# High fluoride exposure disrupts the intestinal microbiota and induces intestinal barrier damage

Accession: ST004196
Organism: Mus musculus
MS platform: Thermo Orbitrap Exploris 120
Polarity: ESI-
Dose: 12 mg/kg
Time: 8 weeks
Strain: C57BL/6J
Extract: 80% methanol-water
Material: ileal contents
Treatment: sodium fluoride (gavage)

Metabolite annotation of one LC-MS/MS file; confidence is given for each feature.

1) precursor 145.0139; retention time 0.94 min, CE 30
41.9985, int 3; 57.0345, int 26 = C3H5O- loss of C2O4; 74.0247, int 8; 84.0452, int 7;
101.0242, int 100 = C4H5O3- loss of CO2; 101.0604, int 3; 101.0718, int 5; 102.0558, int 25;
109.0405, int 17; 116.0347, int 6; 127.0510, int 49; 128.0351, int 29;
145.0141, int 19 = C5H5O5- (precursor)
Annotation?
Ion formula C5H5O5-; adduct and structure open.

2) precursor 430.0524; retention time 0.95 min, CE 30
167.0210, int 5 = C5H3N4O3-; 176.0129, int 3; 219.0189, int 100 = C4H13O6P2-; 262.0249, int 9
What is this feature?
Ion C10H18N5O10P2-; neutral C10H19N5O10P2, RDBE 5; structure open.

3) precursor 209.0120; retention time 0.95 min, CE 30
80.9651, int 57 = HO3S- loss of C6H8O3; 83.0501, int 100 = C5H7O- loss of CH2O5S; 127.0398, int 10 = C6H7O3- loss of H2O3S; 209.0121, int 51 = C6H9O6S- (precursor)
Annotation?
Likely formula C6H10O6S ([M-H]-, ion C6H9O6S-).

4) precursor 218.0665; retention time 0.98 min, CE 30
74.0246, int 100 = C2H4NO2- loss of C6H8O4; 99.0450, int 11 = C5H7O2- loss of C3H5NO4; 101.0242, int 7 = C4H5O3- loss of C4H7NO3; 116.0350, int 96 = C4H6NO3- loss of C4H6O3;
143.0345, int 4 = C6H7O4- loss of C2H5NO2; 156.0662, int 54 = C7H10NO3- loss of CH2O3; 158.0455, int 13 = C6H8NO4- loss of C2H4O2; 160.0611, int 6 = C6H10NO4- loss of C2H2O2;
171.9248, int 3; 173.9411, int 6; 189.9366, int 3; 200.0559, int 12 = C8H10NO5- loss of H2O;
218.0664, int 10 = C8H12NO6- (precursor)
Best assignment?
Ion formula C8H12NO6-; adduct and structure open. Likely class: Carboxylic acids and derivatives.

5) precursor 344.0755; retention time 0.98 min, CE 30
78.9589, int 5 = O3P-; 110.9850, int 26 = CH4O4P-; 134.0469, int 100 = C5H4N5-; 209.0217, int 33 = C6H10O6P- loss of C5H5N5;
344.0748, int 21 = C11H15N5O6P- (precursor)
What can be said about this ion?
Ion formula C11H15N5O6P-; adduct and structure open.

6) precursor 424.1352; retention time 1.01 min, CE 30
110.0245, int 19 = C5H4NO2-; 111.0197, int 8 = C4H3N2O2-; 140.0363, int 3; 152.0350, int 8 = C7H6NO3-;
153.0302, int 5 = C6H5N2O3-; 180.0663, int 100 = C9H10NO3-; 200.0560, int 43 = C8H10NO5-; 243.0616, int 94 = C9H11N2O6- loss of C9H11NO3
Identity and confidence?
Formula C18H23N3O9 ([M-H]-), rings plus double bonds: 9. No structure assigned.

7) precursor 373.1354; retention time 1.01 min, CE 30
84.0454, int 7 = C4H6NO-; 87.0564, int 5 = C3H7N2O-; 96.0089, int 52 = C4H2NO2-; 96.9600, int 7;
127.0515, int 4; 128.0351, int 45 = C5H6NO3-; 129.0666, int 92 = C5H9N2O2-; 145.0615, int 15 = C5H9N2O3-;
219.9021, int 4; 225.0511, int 100 = C9H9N2O5- loss of C5H12N2O3; 226.0832, int 4; 355.1228, int 14
What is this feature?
Likely formula C14H22N4O8 ([M-H]-, ion C14H21N4O8-).
Chance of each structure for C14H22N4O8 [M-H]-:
- CC(=O)NC(C)C(=O)NC(CC(=O)O)C(=O)NC(CCC(N)=O)C(=O)O (in silico) (0.16)
- NC(=O)CCC(NC(=O)C(CC(=O)O)NC(=O)C1CC(O)CN1)C(=O)O (in silico) (0.04)
- not listed (0.80)

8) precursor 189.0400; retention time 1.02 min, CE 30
99.0087, int 9 = C4H3O3- loss of C3H6O3; 113.9957, int 5; 129.0190, int 100 = C5H5O4- loss of C2H4O2; 129.0391, int 4;
144.9591, int 3; 174.0166, int 28 = C6H6O6-•; 189.0400, int 30 = C7H9O6- (precursor)
Which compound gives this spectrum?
Ion formula C7H9O6-; adduct and structure open.

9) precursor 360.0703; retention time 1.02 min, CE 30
78.9591, int 8 = O3P-; 110.9850, int 54 = CH4O4P-; 128.0354, int 3; 150.0417, int 100 = C5H4N5O-;
180.0661, int 26; 209.0215, int 34 = C6H10O6P- loss of C5H5N5O; 244.1293, int 3; 317.0658, int 5 = C10H14N4O6P- loss of HNCO;
360.0710, int 65 = C11H15N5O7P- (precursor)
Identity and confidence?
Ion formula C11H15N5O7P-; adduct and structure open.

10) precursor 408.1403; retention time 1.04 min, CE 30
180.0662, int 100 = C9H10NO3-
Identity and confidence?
Ion formula probably C18H22N3O8-.

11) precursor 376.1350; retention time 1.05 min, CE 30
116.0351, int 49 = C4H6NO3-; 118.0511, int 5 = C4H8NO3-; 127.0510, int 7 = C5H7N2O2-; 128.0351, int 100 = C5H6NO3-;
141.0670, int 4 = C6H9N2O2-; 146.0456, int 19 = C5H8NO4-; 148.0435, int 17; 162.0415, int 4;
167.0463, int 14 = C7H7N2O3-; 167.0821, int 4 = C8H11N2O2-; 185.0564, int 51 = C7H9N2O4- loss of C7H13NO5; 197.0563, int 40 = C8H9N2O4- loss of C6H13NO5;
224.0673, int 9 = C9H10N3O4- loss of C5H12O5; 240.0988, int 5 = C10H14N3O4- loss of C4H8O5; 257.0771, int 4; 275.0878, int 14 = C10H15N2O7- loss of C4H7NO2;
284.0883, int 9 = C11H14N3O6- loss of C3H8O3; 284.1251, int 11 = C12H18N3O5- loss of C2H4O4; 314.0960, int 7; 314.1357, int 6 = C13H20N3O6- loss of CH2O3;
332.1096, int 7 = C12H18N3O8- loss of C2H4O; 376.1355, int 8 = C14H22N3O9- (precursor)
What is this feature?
Likely formula C14H23N3O9 ([M-H]-, ion C14H22N3O9-).

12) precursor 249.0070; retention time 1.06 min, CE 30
55.8977, int 1; 80.9651, int 37 = HO3S- loss of C8H8O4; 96.9601, int 2 = HO4S- loss of C8H8O3; 108.0212, int 3;
122.0611, int 2; 123.0449, int 25 = C7H7O2- loss of CH2O5S; 133.0144, int 2 = C4H5O5- loss of C4H4O2S; 149.0246, int 2 = C8H5O3- loss of H4O4S;
151.0399, int 18 = C8H7O3- loss of H2O4S; 167.0347, int 37 = C8H7O4- loss of H2O3S; 168.8892, int 3; 169.0504, int 22 = C8H9O4- loss of SO3;
180.0655, int 5; 181.0695, int 10; 188.9855, int 3 = C6H5O5S- loss of C2H4O2; 198.8476, int 2;
230.9967, int 4 = C8H7O6S- loss of H2O; 249.0064, int 100 = C8H9O7S- (precursor)
Which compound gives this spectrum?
Likely formula C8H10O7S ([M-H]-, ion C8H9O7S-).

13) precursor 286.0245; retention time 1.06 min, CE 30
57.9757, int 18 = CNS-; 96.0202, int 44 = C3H2N3O- loss of C5H6N2O4S; 102.0016, int 7 = C3H4NOS- loss of C5H4N4O4; 102.9855, int 16 = C3H3O2S- loss of C5H5N5O3;
112.0042, int 11 = C4H2NO3- loss of C4H6N4O2S; 122.0359, int 18 = C5H4N3O- loss of C3H4N2O4S; 130.0076, int 41 = C3H4N3OS- loss of C5H4N2O4; 130.0870, int 7;
139.0258, int 77 = C4H3N4O2- loss of C4H5NO3S; 145.9913, int 70 = C4H4NO3S- loss of C4H4N4O2; 156.0233, int 9 = C5H6N3OS- loss of C3H2N2O4; 165.0414, int 100 = C6H5N4O2- loss of C2H3NO3S;
167.0208, int 94 = C5H3N4O3- loss of C3H5NO2S; 173.0139, int 10 = C4H5N4O2S- loss of C4H3NO3; 191.0212, int 7; 206.0123, int 8;
208.0475, int 8 = C7H6N5O3- loss of CH2O2S; 240.0180, int 6; 243.0202, int 8; 244.1676, int 9;
258.0286, int 6; 269.1610, int 8
What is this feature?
Precursor ion composition C8H8N5O5S-; no structure assigned.

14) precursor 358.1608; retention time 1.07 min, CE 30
88.0403, int 17 = C3H6NO2-; 130.0507, int 100 = C5H8NO3-; 130.0870, int 69 = C6H12NO2-; 227.0664, int 6 = C9H11N2O5- loss of C6H13NO2
What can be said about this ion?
Likely formula C15H25N3O7 ([M-H]-, ion C15H24N3O7-).

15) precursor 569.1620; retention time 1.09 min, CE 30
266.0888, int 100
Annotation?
Ion formula C20H26ClN10O8-; adduct and structure open. Another ion of the same compound would help confirm this.

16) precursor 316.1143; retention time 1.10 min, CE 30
88.0403, int 21 = C3H6NO2-; 110.0246, int 7 = C5H4NO2-; 116.0352, int 23 = C4H6NO3-; 127.0509, int 71 = C5H7N2O2- loss of C7H11NO5;
128.0351, int 100 = C5H6NO3- loss of C7H12N2O4; 130.0506, int 61 = C5H8NO3- loss of C7H10N2O4; 141.0670, int 11 = C6H9N2O2- loss of C6H9NO5; 145.0615, int 20 = C5H9N2O3- loss of C7H9NO4;
146.0458, int 17 = C5H8NO4- loss of C7H10N2O3; 158.0457, int 11 = C6H8NO4- loss of C6H10N2O3; 167.0457, int 36 = C7H7N2O3- loss of C5H11NO4; 183.0774, int 11 = C8H11N2O3- loss of C4H7NO4;
185.0564, int 38 = C7H9N2O4- loss of C5H9NO3; 194.0930, int 24 = C9H12N3O2- loss of C3H6O5; 212.1038, int 14 = C9H14N3O3- loss of C3H4O4; 227.0665, int 14 = C9H11N2O5- loss of C3H7NO2;
236.0227, int 21; 238.0828, int 23 = C10H12N3O4- loss of C2H6O3; 254.1143, int 13 = C11H16N3O4- loss of CH2O3; 256.0935, int 98 = C10H14N3O5- loss of C2H4O2;
298.1036, int 54 = C12H16N3O6- loss of H2O; 316.1145, int 60 = C12H18N3O7- (precursor)
Best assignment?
Ion formula C12H18N3O7-; adduct and structure open. Likely class: Carboxylic acids and derivatives.

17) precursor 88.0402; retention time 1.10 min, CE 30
41.0032, int 1 = C2HO- loss of CH5NO; 43.0189, int 18 = C2H3O- loss of CH3NO; 43.0464, int 1; 44.0141, int 1 = CH2NO- loss of C2H4O;
59.0137, int 3 = C2H3O2- loss of CH3N; 60.9930, int 6; 71.0136, int 2 = C3H3O2- loss of NH3; 88.0402, int 100 = C3H6NO2- (precursor)
What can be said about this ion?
Likely formula C3H7NO2 ([M-H]-, ion C3H6NO2-).
Chance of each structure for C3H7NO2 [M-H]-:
- Alanine, CC(N)C(=O)O (0.12)
- Lactamide, CC(O)C(N)=O (0.11)
- Sarcosine, CNCC(=O)O (0.05)
- beta-Alanine, NCCC(=O)O (0.05)
- not listed (0.67)

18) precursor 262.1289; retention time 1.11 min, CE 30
101.0242, int 17 = C4H5O3- loss of C7H15NO3; 130.0870, int 100 = C6H12NO2- loss of C5H8O4; 172.0975, int 4
Annotation?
Likely formula C11H21NO6 ([M-H]-, ion C11H20NO6-). Likely class: Carboxylic acids and derivatives.
Chance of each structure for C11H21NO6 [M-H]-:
- CC(C)CC(NCC(=O)C(O)C(O)CO)C(=O)O (0.17)
- CCC(C)C(NCC(=O)C(O)C(O)CO)C(=O)O (0.05)
- not listed (0.78)

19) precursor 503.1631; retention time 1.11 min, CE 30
135.0306, int 6 = C5H3N4O-; 251.0779, int 100 = C10H11N4O4-
Annotation?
Ion formula C20H23N8O8-; adduct and structure open.

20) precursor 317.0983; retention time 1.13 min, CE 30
102.0559, int 5 = C4H8NO2-; 127.0513, int 5 = C5H7N2O2- loss of C7H10O6; 128.0350, int 100 = C5H6NO3- loss of C7H11NO5; 129.0386, int 6;
130.0510, int 5 = C5H8NO3- loss of C7H9NO5; 130.0874, int 4; 141.9362, int 10; 146.0457, int 47 = C5H8NO4- loss of C7H9NO4;
167.0459, int 5 = C7H7N2O3- loss of C5H10O5; 170.0443, int 8; 186.8560, int 7; 188.0556, int 11 = C7H10NO5- loss of C5H7NO3;
213.0872, int 21 = C9H13N2O4- loss of C3H4O4; 227.0249, int 11; 239.0642, int 11; 256.0945, int 4;
257.0980, int 8; 271.0151, int 6; 281.0763, int 5 = C12H13N2O6- loss of 2 H2O; 289.0249, int 7;
299.0852, int 14; 317.0958, int 20 = C12H17N2O8- (precursor)
What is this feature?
Likely formula C12H18N2O8 ([M-H]-, ion C12H17N2O8-).
Chance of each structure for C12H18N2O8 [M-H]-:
- CC(=O)NC(CCC(=O)NC(CCC(=O)O)C(=O)O)C(=O)O (in silico) (0.14)
- CC(=O)NC(CCC(=O)O)C(=O)NC(CCC(=O)O)C(=O)O (0.09)
- not listed (0.77)

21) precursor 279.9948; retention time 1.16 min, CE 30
200.0019, int 100 = C7H6NO4S- loss of CH4O2S; 279.9966, int 28 = C8H10NO6S2- (precursor)
What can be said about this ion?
Likely formula C8H11NO6S2 ([M-H]-, ion C8H10NO6S2-).

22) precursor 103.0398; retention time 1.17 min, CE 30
59.0137, int 100 = C2H3O2- loss of C2H4O; 73.0294, int 6 = C3H5O2- loss of CH2O; 103.0398, int 56 = C4H7O3- (precursor)
Which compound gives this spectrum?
Ion formula C4H7O3-; adduct and structure open.

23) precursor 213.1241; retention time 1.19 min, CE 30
68.0504, int 1 = C4H6N- loss of C6H11NO3; 80.9650, int 5; 100.0767, int 1 = C5H10NO- loss of C5H7NO2; 116.0714, int 5 = C5H10NO2- loss of C5H7NO;
137.9942, int 1; 141.1036, int 1 = C7H13N2O- loss of C3H4O2; 167.1187, int 1 = C9H15N2O- loss of CH2O2; 168.8720, int 1;
169.1343, int 17 = C9H17N2O- loss of CO2; 170.0203, int 2; 180.9998, int 4; 185.8928, int 1;
213.1239, int 100 = C10H17N2O3- (precursor)
Identity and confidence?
Ion formula C10H17N2O3-; adduct and structure open. Likely class: Carboxylic acids and derivatives.

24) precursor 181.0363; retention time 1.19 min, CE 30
41.9984, int 1 = CNO- loss of C5H5N3O2; 59.0136, int 1 = C2H3O2- loss of C4H2N4O; 71.0137, int 1 = C3H3O2- loss of C3H2N4O; 72.0088, int 1;
83.0248, int 1 = C3H3N2O- loss of C3H2N2O2; 89.0240, int 3; 92.9198, int 6; 101.0239, int 1;
122.0219, int 1; 136.9092, int 6; 137.9940, int 2 = C4N3O3- loss of C2H5N; 138.0306, int 21 = C5H4N3O2- loss of HNCO;
138.0555, int 7; 163.0602, int 1; 164.0427, int 2; 166.0262, int 1;
176.0510, int 1; 181.0363, int 100 = C6H5N4O3- (precursor)
What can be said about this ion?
Likely formula C6H6N4O3 ([M-H]-, ion C6H5N4O3-). Likely class: Imidazopyrimidines.
Chance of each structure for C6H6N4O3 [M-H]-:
- 1-methyluric acid, Cn1c(=O)[nH]c2[nH]c(=O)[nH]c2c1=O (0.17)
- 3-methyluric acid, Cn1c(=O)[nH]c(=O)c2[nH]c(=O)[nH]c21 (0.10)
- 9-Methyluric acid, Cn1c(=O)[nH]c2c(=O)[nH]c(=O)[nH]c21 (0.10)
- 7-Methyluric acid, Cn1c(=O)[nH]c2[nH]c(=O)[nH]c(=O)c21 (0.08)
- not listed (0.55)

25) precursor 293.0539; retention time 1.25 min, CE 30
61.9882, int 10; 117.9357, int 4; 124.0402, int 5 = C6H6NO2- loss of C4H8ClNO4; 125.0354, int 29 = C5H5N2O2- loss of C5H9ClO4;
125.8733, int 5; 127.8700, int 7; 167.0460, int 15 = C7H7N2O3- loss of C3H7ClO3; 203.9786, int 4;
214.0720, int 4; 257.0421, int 3; 257.0773, int 100 = C10H13N2O6- loss of HCl
What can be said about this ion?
Ion formula C10H14ClN2O6-; adduct and structure open. Likely class: Pyrimidine nucleosides.
